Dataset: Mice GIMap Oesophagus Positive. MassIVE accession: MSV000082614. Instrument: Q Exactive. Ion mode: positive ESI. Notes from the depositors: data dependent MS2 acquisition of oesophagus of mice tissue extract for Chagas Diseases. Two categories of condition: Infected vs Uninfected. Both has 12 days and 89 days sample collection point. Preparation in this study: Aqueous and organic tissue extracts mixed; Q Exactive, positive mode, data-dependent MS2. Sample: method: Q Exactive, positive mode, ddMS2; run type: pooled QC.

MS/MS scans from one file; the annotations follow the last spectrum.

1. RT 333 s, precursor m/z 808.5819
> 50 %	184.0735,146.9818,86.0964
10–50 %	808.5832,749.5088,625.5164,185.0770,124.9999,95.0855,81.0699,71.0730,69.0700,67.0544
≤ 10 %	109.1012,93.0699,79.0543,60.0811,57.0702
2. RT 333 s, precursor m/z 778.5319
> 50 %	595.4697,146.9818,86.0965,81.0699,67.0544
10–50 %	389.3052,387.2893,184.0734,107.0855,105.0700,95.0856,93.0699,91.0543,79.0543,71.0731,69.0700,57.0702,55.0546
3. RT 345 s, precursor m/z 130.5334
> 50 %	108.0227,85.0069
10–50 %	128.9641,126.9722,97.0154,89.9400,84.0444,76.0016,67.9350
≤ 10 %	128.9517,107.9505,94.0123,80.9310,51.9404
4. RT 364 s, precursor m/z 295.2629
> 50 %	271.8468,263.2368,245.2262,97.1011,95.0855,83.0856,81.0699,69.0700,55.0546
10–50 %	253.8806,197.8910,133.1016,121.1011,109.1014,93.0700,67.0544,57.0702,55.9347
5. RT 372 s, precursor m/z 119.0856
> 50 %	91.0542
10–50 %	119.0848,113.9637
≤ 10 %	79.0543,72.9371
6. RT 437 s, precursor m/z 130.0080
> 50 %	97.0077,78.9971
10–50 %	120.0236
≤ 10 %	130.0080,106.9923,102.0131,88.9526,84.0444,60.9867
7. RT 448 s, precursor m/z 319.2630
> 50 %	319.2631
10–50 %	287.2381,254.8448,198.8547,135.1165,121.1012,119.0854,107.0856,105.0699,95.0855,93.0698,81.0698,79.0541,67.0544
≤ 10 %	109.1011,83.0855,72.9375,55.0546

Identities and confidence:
1 (808.5819): Tentative composition C44H84NNaO8P+.
2 (778.5319): Peaks explained: 146.9818 C2H5NaO4P+, 86.0965 C5H12N+. Lipid PC 34:3 (C42H78NO8P, [M+Na]+); chains and positions are not fixed. (p = 0.91)
3 (130.5334): Unknown.
4 (295.2629): Composition C19H35O2+; not identified further. (p = 1.00)
5 (119.0856): Composition C9H11+; not identified further.
6 (130.0080): Not annotated.
7 (319.2630): Fragment formulas: 121.1012 C9H13+, 107.0856 C8H11+, 95.0855 C7H11+, 93.0698 C7H9+, 81.0698 C6H9+, 79.0541 C6H7+. Composition C21H35O2+; not identified further. (p = 1.00)
